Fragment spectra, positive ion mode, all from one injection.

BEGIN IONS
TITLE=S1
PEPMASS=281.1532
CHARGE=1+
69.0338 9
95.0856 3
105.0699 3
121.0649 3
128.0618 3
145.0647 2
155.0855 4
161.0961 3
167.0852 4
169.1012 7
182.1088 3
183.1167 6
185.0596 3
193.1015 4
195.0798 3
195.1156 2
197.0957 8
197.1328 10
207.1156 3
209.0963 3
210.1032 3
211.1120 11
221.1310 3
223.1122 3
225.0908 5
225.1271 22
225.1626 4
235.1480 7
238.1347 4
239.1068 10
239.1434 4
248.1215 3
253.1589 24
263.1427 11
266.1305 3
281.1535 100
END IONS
Fragment formulas: 253.1589 C18H21O+, 225.1271 C16H17O+. Ion formula C19H21O2+; adduct and structure open. Elutes at 10.6 min.

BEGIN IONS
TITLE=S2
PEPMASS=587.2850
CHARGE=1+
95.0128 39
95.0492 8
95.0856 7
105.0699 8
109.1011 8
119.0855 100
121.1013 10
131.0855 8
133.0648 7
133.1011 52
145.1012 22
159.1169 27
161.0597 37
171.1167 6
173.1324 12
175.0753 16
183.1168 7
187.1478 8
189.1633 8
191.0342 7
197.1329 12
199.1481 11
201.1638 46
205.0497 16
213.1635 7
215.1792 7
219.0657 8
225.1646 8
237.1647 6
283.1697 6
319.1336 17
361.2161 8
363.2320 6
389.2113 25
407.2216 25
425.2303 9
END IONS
Peaks explained: 201.1638 C15H21+, 133.1011 C10H13+, 119.0855 C9H11+. Putatively Khivorin (C32H42O10, [M+H]+): CC(=O)OC1CC(OC(C)=O)C2(C)C(CC(OC(C)=O)C3(C)C2CCC2(C)C(c4ccoc4)OC(=O)C4OC423)C1(C)C. Elutes at 11.7 min.

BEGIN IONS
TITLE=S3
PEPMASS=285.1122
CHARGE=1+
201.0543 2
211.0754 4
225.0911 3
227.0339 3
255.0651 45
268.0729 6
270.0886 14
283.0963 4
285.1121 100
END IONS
Main product ions: 255.0651 C15H11O4+, 227.0339 C13H7O4+, 225.0911 C15H13O2+, 211.0754 C14H11O2+, 201.0543 C12H9O3+. C17H17O4+; most likely C17H16O4 as [M+H]+. No structure assigned. Elutes at 10.0 min.

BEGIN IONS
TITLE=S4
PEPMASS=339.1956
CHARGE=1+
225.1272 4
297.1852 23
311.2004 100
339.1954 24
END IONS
Assigned ions: 311.2004 C21H27O2+, 297.1852 C20H25O2+, 225.1272 C16H17O+. Ion formula C22H27O3+; adduct and structure open. Elutes at 12.9 min.

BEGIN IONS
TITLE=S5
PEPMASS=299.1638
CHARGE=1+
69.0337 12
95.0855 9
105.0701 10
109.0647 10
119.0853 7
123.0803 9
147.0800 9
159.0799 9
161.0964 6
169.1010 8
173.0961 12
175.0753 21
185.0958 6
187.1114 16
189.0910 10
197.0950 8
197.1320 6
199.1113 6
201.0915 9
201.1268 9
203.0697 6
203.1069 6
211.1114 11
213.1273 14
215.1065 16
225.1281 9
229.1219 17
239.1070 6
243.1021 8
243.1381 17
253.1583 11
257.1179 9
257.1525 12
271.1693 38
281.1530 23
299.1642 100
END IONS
Ion formula probably C19H23O3+. Elutes at 10.6 min.

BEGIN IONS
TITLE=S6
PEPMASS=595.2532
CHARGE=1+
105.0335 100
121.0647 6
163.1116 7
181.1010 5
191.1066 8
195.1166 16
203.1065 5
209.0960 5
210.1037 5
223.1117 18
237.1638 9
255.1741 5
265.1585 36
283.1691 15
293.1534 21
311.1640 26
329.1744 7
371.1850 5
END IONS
Peaks explained: 311.1640 C20H23O3+, 265.1585 C19H21O+, 105.0335 C7H5O+. Ion formula C33H39O10+; adduct and structure open. Elutes at 10.8 min.

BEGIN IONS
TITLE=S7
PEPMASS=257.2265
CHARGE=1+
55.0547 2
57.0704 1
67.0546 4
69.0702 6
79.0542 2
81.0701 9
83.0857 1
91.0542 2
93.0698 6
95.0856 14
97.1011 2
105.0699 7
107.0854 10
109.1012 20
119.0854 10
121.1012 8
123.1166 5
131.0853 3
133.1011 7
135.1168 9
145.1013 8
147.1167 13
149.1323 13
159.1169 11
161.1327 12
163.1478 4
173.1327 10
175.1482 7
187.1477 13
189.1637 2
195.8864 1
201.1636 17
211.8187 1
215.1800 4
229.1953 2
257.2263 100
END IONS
Fragments: 201.1636 C15H21+, 109.1012 C8H13+, 95.0856 C7H11+. Ion formula C19H29+; adduct and structure open. Elutes at 12.0 min.

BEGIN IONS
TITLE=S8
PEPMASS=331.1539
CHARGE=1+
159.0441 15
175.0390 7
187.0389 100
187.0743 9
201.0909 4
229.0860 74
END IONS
Fragment formulas: 229.0860 C14H13O3+, 187.0389 C11H7O3+, 175.0390 C10H7O3+, 159.0441 C10H7O2+. Ion formula C19H23O5+; adduct and structure open. Elutes at 11.1 min.

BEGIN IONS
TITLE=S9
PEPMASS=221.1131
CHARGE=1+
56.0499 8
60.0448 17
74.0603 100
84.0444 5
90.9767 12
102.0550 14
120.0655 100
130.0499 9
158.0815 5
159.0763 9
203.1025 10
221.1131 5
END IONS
Peaks explained: 120.0655 C4H10NO3+, 74.0603 C3H8NO+. Ion formula C8H17N2O5+; adduct and structure open. Class: Carboxylic acids and derivatives. Elutes at 12.5 min.

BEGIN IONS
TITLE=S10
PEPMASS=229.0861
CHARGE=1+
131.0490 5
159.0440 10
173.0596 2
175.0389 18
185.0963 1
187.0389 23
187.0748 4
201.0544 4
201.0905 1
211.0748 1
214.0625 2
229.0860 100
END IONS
Peaks explained: 201.0544 C12H9O3+, 187.0748 C12H11O2+, 187.0389 C11H7O3+, 175.0389 C10H7O3+, 159.0440 C10H7O2+, 131.0490 C9H7O+. Ion formula C14H13O3+; adduct and structure open. Elutes at 11.1 min.

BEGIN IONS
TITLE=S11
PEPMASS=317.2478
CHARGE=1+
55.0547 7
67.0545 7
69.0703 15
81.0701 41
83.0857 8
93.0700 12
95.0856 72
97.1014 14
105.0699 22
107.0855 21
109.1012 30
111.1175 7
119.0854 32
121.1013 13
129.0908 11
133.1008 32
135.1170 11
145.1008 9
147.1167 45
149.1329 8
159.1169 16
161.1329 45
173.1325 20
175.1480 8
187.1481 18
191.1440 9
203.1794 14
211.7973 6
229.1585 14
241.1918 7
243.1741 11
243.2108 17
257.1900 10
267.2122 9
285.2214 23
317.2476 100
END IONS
Assigned ions: 147.1167 C11H15+, 95.0856 C7H11+. Ion formula C21H33O2+; adduct and structure open. Elutes at 10.2 min.

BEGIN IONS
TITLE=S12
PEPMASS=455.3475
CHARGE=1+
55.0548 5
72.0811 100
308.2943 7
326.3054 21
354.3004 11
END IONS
Assigned ions: 354.3004 C21H40NO3+, 326.3054 C20H40NO2+, 72.0811 C4H10N+. Ion formula probably C25H47N2O5+. Elutes at 12.6 min.

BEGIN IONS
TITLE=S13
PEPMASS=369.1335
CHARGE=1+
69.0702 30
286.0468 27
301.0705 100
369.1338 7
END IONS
Peaks explained: 301.0705 C16H13O6+, 69.0702 C5H9+. C21H21O6+; most likely C21H20O6 as [M+H]+. No structure assigned. Elutes at 11.9 min.

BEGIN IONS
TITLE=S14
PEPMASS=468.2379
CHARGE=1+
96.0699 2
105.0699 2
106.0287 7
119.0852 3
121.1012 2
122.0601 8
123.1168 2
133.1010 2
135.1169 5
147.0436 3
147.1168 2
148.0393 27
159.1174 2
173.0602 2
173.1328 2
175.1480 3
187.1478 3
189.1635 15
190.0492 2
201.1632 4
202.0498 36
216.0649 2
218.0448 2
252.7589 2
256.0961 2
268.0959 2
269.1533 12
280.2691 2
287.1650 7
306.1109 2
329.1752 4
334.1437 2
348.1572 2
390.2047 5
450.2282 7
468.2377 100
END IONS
Peaks explained: 202.0498 C11H8NO3+, 189.1635 C14H21+, 148.0393 C8H6NO2+. C27H34NO6+; most likely C27H33NO6 as [M+H]+. No structure assigned. Elutes at 10.2 min.
Structure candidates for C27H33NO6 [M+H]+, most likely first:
- Pyripyropene G, CC(=O)OC1CCC2(C)C3C(O)c4c(cc(-c5cccnc5)oc4=O)OC3(C)CCC2C1(C)C (0.21)
- 11-deacetylpyripyropene O, CC(=O)OC1CCC2(C)C3Cc4c(cc(-c5cccnc5)oc4=O)OC3(C)CCC2C1(C)CO (0.11)
- CC(=O)OC1CC2C(C)C(C)CCC2(C)C2C(O)c3c(cc(-c4cccnc4)oc3=O)OC12C (0.10)
- other (0.58)

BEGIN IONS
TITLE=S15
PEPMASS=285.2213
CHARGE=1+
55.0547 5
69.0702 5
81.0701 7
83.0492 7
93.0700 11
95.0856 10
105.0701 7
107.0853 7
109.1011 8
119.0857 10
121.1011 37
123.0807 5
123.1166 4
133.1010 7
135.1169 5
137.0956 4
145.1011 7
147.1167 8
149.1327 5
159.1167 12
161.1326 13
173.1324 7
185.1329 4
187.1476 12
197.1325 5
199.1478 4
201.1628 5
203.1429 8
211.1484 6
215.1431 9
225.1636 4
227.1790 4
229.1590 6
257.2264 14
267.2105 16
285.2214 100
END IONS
Fragment formulas: 267.2105 C20H27+, 121.1011 C9H13+. Ion formula C20H29O+; adduct and structure open. Elutes at 12.0 min.

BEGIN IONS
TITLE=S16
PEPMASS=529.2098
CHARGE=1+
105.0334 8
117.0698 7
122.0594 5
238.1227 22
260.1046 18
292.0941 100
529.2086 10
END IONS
Characteristic ions: 105.0334 benzoyl. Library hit: Asperphenamate; C32H30N2O4; [M+Na]+; c1(CC(COC(=O)C(Cc2ccccc2)NC(=O)c2ccccc2)NC(=O)c2ccccc2)ccccc1. Elutes at 11.8 min.

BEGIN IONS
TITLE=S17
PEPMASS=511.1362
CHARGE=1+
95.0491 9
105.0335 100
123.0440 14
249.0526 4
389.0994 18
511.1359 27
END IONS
C28H24NaO8+; most likely C28H24O8 as [M+Na]+. No structure assigned. Elutes at 11.6 min.
Structure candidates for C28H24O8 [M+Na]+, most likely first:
- O=C(OCC1=CC(OC(=O)c2ccccc2)C(O)C(OC(=O)c2ccccc2)C1O)c1ccccc1 (0.23)
- O=C(OCC1=CC(O)C(O)C(OC(=O)c2ccccc2)C1OC(=O)c1ccccc1)c1ccccc1 (0.12)
- O=C(OCC1=CC(OC(=O)c2ccccc2)C(OC(=O)c2ccccc2)C(O)C1O)c1ccccc1 (0.09)
- O=C(OCC(OC(=O)c1ccccc1)C1C(=O)CC(O)C1OC(=O)c1ccccc1)c1ccccc1 (0.03)
- other (0.53)

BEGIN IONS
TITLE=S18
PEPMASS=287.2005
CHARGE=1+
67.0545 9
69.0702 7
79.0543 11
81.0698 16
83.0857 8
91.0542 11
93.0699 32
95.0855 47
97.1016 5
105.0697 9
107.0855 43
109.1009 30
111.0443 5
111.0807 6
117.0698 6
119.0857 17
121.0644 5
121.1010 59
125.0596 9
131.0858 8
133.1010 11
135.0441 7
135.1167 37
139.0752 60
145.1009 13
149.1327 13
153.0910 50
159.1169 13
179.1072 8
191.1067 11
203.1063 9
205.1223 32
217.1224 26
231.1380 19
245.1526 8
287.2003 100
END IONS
Main product ions: 153.0910 C9H13O2+, 139.0752 C8H11O2+, 135.1167 C10H15+, 121.1010 C9H13+, 107.0855 C8H11+, 95.0855 C7H11+. Ion formula C19H27O2+; adduct and structure open. Elutes at 12.7 min.

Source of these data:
MS platform: Q Exactive
Preparation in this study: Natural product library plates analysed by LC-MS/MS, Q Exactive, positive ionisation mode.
Material: natural product library plate
Method: Q Exactive, positive mode
Title: NIH NPAC ACONN Natural Products - Q-Exactive - Positive
